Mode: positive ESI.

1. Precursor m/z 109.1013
- 55.0547=7 (C4H7+ (C4H6 lost))
- 67.0546=81 (C5H7+ (C3H6 lost))
- 68.0578=2
- 69.0702=3
- 79.0544=6 (C6H7+ (C2H6 lost))
- 81.0700=26 (C6H9+ (C2H4 lost))
- 86.0067=2
- 87.0042=27
- 96.0095=2
- 109.1012=100 (precursor)
Assignment: The ion is C8H13+. May be an in-source fragment. Estimated probability 1.00. Observed at 3.6 min.

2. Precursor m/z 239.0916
- 91.0541=3
- 165.0547=6 (C9H9O3+ (C3H6O2 lost))
- 179.0705=86 (C10H11O3+ (C2H4O2 lost))
- 193.0860=100 (C11H13O3+ (CH2O2 lost))
- 221.0809=7 (C12H13O4+ (H2O lost))
- 239.0918=27 (precursor)
Assignment: Likely formula C12H14O5 ([M+H]+, ion C12H15O5+). Estimated probability 0.97. Observed at 3.8 min.
Possible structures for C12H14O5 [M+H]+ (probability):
- 3-carboxy-4-methyl-5-propylene-2-furanpropanoic acid, CC=Cc1oc(CCC(=O)O)c(C(=O)O)c1C 0.18
- 3,4-dimethyl-5-carboxyethyl-2-furanacrylic acid, Cc1c(C=CC(=O)O)oc(CCC(=O)O)c1C 0.04
- something else 0.78

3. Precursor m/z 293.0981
- 74.0603=5 (C3H8NO+)
- 86.0601=10 (C4H8NO+)
- 86.0965=9
- 88.0394=5 (C3H6NO2+)
- 101.0597=3
- 114.0550=4 (C5H8NO2+ (C5H9NO6 lost))
- 132.0655=67 (C5H10NO3+ (C5H7NO5 lost))
- 160.0605=100 (C6H10NO4+ (C4H7NO4 lost))
- 161.0640=4
- 293.0977=9 (precursor)
Assignment: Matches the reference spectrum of EDTA. Formula C10H16N2O8, ion [M+H]+, structure OC(=O)CN(CCN(CC(=O)O)CC(=O)O)CC(=O)O. Belongs to Organic acids and derivatives / Carboxylic acids and derivatives. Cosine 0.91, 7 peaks. Observed at 3.8 min.

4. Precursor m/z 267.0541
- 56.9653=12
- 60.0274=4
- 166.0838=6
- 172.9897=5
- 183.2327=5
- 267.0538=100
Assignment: Unknown. Observed at 3.9 min.

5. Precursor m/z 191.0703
- 103.0545=1
- 107.0857=2 (C8H11+ (C3O3 lost))
- 116.9652=2
- 119.0494=2 (C8H7O+ (C3H4O2 lost))
- 133.0648=3 (C9H9O+ (C2H2O2 lost))
- 148.0518=41 (C9H8O2+•)
- 163.0752=40 (C10H11O2+ (CO lost))
- 167.9765=2
- 176.0467=5 (C10H8O3+•)
- 191.0701=100 (precursor)
Assignment: The ion is C11H11O3+. Likely class: Cinnamic acids and derivatives. Estimated probability 1.00. Observed at 4.2 min.

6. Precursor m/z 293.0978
- 74.0602=6 (C3H8NO+)
- 86.0600=9 (C4H8NO+)
- 102.0548=3 (C4H8NO2+ (C6H9NO6 lost))
- 114.0548=8 (C5H8NO2+ (C5H9NO6 lost))
- 132.0654=66 (C5H10NO3+ (C5H7NO5 lost))
- 160.0603=100 (C6H10NO4+ (C4H7NO4 lost))
- 293.0972=12 (precursor)
Assignment: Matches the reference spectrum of EDTA. Formula C10H16N2O8, ion [M+H]+, structure O=C(O)CN(CCN(CC(=O)O)CC(=O)O)CC(=O)O. Regioisomers cannot be ruled out by MS2. Belongs to Carboxylic acids and derivatives. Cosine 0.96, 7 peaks. Observed at 3.3 min.

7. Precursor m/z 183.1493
- 57.0704=5 (C4H9+ (C6H10N2O lost))
- 58.0656=3
- 72.0810=100 (C4H10N+ (C6H9NO lost))
- 95.0851=3
- 113.9637=6
- 118.9673=20
- 123.0803=4 (C8H11O+ (C2H8N2 lost))
- 126.0917=4
- 141.9825=3
- 156.1381=4 (C9H18NO+ (HCN lost))
Assignment: The ion is C10H19N2O+. Estimated probability 1.00. Observed at 3.4 min.

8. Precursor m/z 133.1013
- 56.9652=2
- 74.9380=2
- 91.0543=30 (C7H7+ (C3H6 lost))
- 105.0700=100 (C8H9+ (C2H4 lost))
- 106.0728=3
- 115.9643=3
- 131.0855=3
- 133.1011=89 (precursor)
Assignment: The ion is C10H13+. Estimated probability 1.00. Observed at 3.7 min.

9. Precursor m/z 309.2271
- 52.0241=5
- 57.0338=8 (C3H5O+)
- 59.0496=100 (C3H7O+)
- 72.0635=6
- 80.0257=6
- 117.0909=41 (C6H13O2+ (C9H20O4 lost))
- 296.1707=8
Assignment: Likely formula C15H32O6 ([M+H]+, ion C15H33O6+). Likely class: Organooxygen compounds. Estimated probability 0.98. Observed at 3.4 min.
Possible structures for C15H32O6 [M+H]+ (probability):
- PPG (5), CC(O)COC(C)COC(C)COC(C)COC(C)CO 0.28
- CC(O)COCC(C)OC(C)COCC(C)OC(C)CO 0.08
- CC(O)COC(C)COCC(C)OCC(C)OCC(C)O 0.04
- OCCCOCCCOCCCOCCCOCCCO 0.03
- something else 0.57

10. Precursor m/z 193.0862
- 91.0540=2
- 105.0699=10 (C8H9+ (C3H4O3 lost))
- 135.0441=4 (C8H7O2+ (C3H6O lost))
- 135.0803=6 (C9H11O+ (C2H2O2 lost))
- 150.0676=4
- 151.0754=98 (C9H11O2+ (C2H2O lost))
- 152.0787=4
- 165.0911=100 (C10H13O2+ (CO lost))
- 166.0945=4
- 193.0859=30 (precursor)
Assignment: The ion is C11H13O3+. Likely class: Phenylpropanoic acids. Estimated probability 1.00. Observed at 3.9 min.

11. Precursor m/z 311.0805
- 68.0498=7
- 92.0494=5 (C6H6N+)
- 108.0444=40 (C6H6NO+)
- 155.0689=5
- 156.0114=71 (C6H6NO2S+ (C6H9N3O2 lost))
- 156.0768=84 (C6H10N3O2+ (C6H5NO2S lost))
- 173.0584=4
- 218.0231=12 (C6H8N3O4S+ (C6H7N lost))
- 245.1031=18 (C12H13N4O2+ (H2O2S lost))
- 311.0804=100 (precursor)
Assignment: Sulfadimethoxine, C12H14N4O4S, [M+H]+, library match (level 2). SMILES COc1cc(NS(=O)(=O)c2ccc(N)cc2)nc(OC)n1 Alternative with the same formula: Sulfadoxine (COc1ncnc(NS(=O)(=O)c2ccc(N)cc2)c1OC). Belongs to Benzenoids / Benzene and substituted derivatives. Observed at 3.6 min.

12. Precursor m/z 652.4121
- 87.0440=13 (C4H7O2+)
- 89.0597=100 (C4H9O2+)
- 131.0698=2 (C6H11O3+)
- 133.0858=48 (C6H13O3+)
- 175.0969=3 (C8H15O4+)
- 177.1120=10 (C8H17O4+)
- 185.8015=2
- 266.0217=2
- 358.3136=2
- 640.5576=2
Assignment: [M+NH4]+ of C28H58O15. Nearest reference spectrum HO-PEG14-OH, OCCOCCOCCOCCOCCOCCOCCOCCOCCOCCOCCOCCOCCOCCO; the fit is partial, so an isomer is as likely. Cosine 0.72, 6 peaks. Observed at 3.1 min.

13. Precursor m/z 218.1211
- 55.0547=19 (C4H7+ (C6H13NO2S lost))
- 58.9954=22 (C2H3S+ (C8H17NO2 lost))
- 76.0217=20 (C2H6NS+ (C8H14O2 lost))
- 86.9900=22 (C3H3OS+ (C7H17NO lost))
- 87.0263=53 (C4H7S+ (C6H13NO2 lost))
- 95.0854=66 (C7H11+ (C3H9NO2S lost))
- 114.1277=100 (C7H16N+ (C3H4O2S lost))
- 172.1152=44 (C9H18NS+ (CH2O2 lost))
- 201.0941=88 (C10H17O2S+ (NH3 lost))
- 218.1210=53 (precursor)
Assignment: Likely formula C10H19NO2S ([M+H]+, ion C10H20NO2S+). Likely class: Carboxylic acids and derivatives. Estimated probability 1.00. Observed at 3.4 min.
Possible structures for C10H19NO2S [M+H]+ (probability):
- 2-hexyl-1,3-thiazolidine-4-carboxylic acid, CCCCCCC1NC(C(=O)O)CS1 0.38
- something else 0.62

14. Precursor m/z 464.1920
- 84.0810=4
- 112.0758=3
- 137.0596=17 (C8H9O2+)
- 143.0491=3
- 203.0702=93 (C12H11O3+)
- 204.0733=3
- 288.1592=100 (C17H22NO3+ (C6H8O6 lost))
- 289.1619=7
- 464.1919=7 (precursor)
Assignment: Likely formula C23H29NO9 ([M+H]+, ion C23H30NO9+). Likely class: Organooxygen compounds. Estimated probability 0.99. Observed at 3.7 min.
Possible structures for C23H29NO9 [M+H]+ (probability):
- COc1cc(C=CC=CC(=O)N2CCCCC2)ccc1OC1OC(C(=O)O)C(O)C(O)C1O (in silico) 0.21
- COc1ccc(C=CC=CC(=O)N2CCCCC2)cc1OC1OC(C(=O)O)C(O)C(O)C1O (in silico) 0.03
- something else 0.76

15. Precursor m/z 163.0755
- 80.9304=6
- 100.0244=8
- 105.0335=100 (C7H5O+ (C3H6O lost))
- 116.9661=8
- 118.0349=6
- 121.9566=12
- 139.9670=6
- 139.9821=14
- 140.0299=9
- 163.0754=17 (precursor)
Assignment: The ion is C10H11O2+. Estimated probability 0.94. Observed at 4.2 min.

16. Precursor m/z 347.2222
- 93.0699=8 (C7H9+)
- 95.0857=8 (C7H11+)
- 137.0958=12 (C9H13O+)
- 149.1324=22 (C11H17+ (C10H14O4 lost))
- 225.1638=7 (C17H21+ (C4H10O4 lost))
- 243.1742=15 (C17H23O+ (C4H8O3 lost))
- 244.1350=6
- 311.1992=19 (C21H27O2+ (2 H2O lost))
- 329.2114=37 (C21H29O3+ (H2O lost))
- 347.2216=100 (precursor)
Assignment: The ion is C21H31O4+. Estimated probability 1.00. Observed at 3.7 min.
Possible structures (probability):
- Tetrahydrocortisone, CC12CCC(O)CC1CCC1C2C(=O)CC2(C)C1CCC2(O)C(=O)CO as [M+H-H2O]+ 0.30
- CC12CCCC=C1CCC1C2C(=O)CC2(C)C1CCC2(O)C(=O)CO as [M+H]+ 0.25
- 2beta,21-Dihydroxypregn-4-ene-3,20-dione, CC12CC(O)C(=O)C=C1CCC1C2CCC2(C)C(C(=O)CO)CCC12 as [M+H]+ 0.06
- CC12CCCC1C1CCC3=CC(=O)C(C(=O)CO)CC3(CO)C1CC2 as [M+H]+ 0.05
- something else 0.34

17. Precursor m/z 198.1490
- 74.0967=13 (C4H12N+ (C7H8O2 lost))
- 74.9311=14
- 91.0542=100 (C7H7+ (C4H13NO2 lost))
- 93.0699=15 (C7H9+ (C4H11NO2 lost))
- 100.0759=9 (C5H10NO+ (C6H10O lost))
- 115.9641=67
- 133.9747=29
- 135.1166=32 (C10H15+ (CH5NO2 lost))
- 152.1432=28 (C10H18N+ (CH2O2 lost))
- 198.1485=31 (precursor)
Assignment: The ion is C11H20NO2+. Estimated probability 0.96. Observed at 3.5 min.

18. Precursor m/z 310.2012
- 60.0812=8 (C3H10N+)
- 79.0545=5 (C6H7+)
- 85.0285=100 (C4H5O2+)
- 93.0699=7 (C7H9+)
- 108.0443=5 (C6H6NO+)
- 121.1012=12 (C9H13+ (C8H15NO4 lost))
- 156.0113=8
- 156.0773=10
- 251.1274=6 (C14H19O4+ (C3H9N lost))
- 310.2007=25 (precursor)
Assignment: [M+H]+ of CAR 10:3, C17H27NO4 (rule-based lipid annotation). Double-bond position and branching are not determined. Observed at 3.8 min.

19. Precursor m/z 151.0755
- 53.0391=6 (C4H5+ (C5H6O2 lost))
- 91.0543=33 (C7H7+ (C2H4O2 lost))
- 93.0700=4 (C7H9+ (C2H2O2 lost))
- 95.0492=6 (C6H7O+ (C3H4O lost))
- 108.0570=6 (C7H8O+•)
- 109.0651=3 (C7H9O+ (C2H2O lost))
- 121.0648=24 (C8H9O+ (CH2O lost))
- 123.0805=4 (C8H11O+ (CO lost))
- 136.0516=3
- 151.0754=100 (precursor)
Assignment: The ion is C9H11O2+. Likely class: Benzene and substituted derivatives. May be an in-source fragment. Estimated probability 1.00. Observed at 3.9 min.

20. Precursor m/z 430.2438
- 81.0701=10 (C6H9+)
- 84.0808=7 (C5H10N+)
- 102.0914=10 (C5H12NO+)
- 115.0389=12 (C5H7O3+)
- 123.1167=27 (C9H15+)
- 159.0651=27 (C7H11O4+)
- 216.1231=100 (C10H18NO4+)
- 217.1263=5
- 242.1394=5 (C12H20NO4+ (C9H16O4 lost))
- 430.2433=19 (precursor)
Assignment: The ion is C21H36NO8+. Likely class: Carboxylic acids and derivatives. Estimated probability 0.99. Observed at 3.1 min.

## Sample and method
Organism or sample type: Homo sapiens
MS platform: Q Exactive
Preparation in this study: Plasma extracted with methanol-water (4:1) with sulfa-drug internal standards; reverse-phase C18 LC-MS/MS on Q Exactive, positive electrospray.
Sample metadata: time: Visit1; method: C18 positive mode Q Exactive; extract: methanol-water (4:1); clinical group: sleep deprivation; sampling clock time: 17:20; material: blood plasma
Dataset: ONR Primary - Human-Plasma
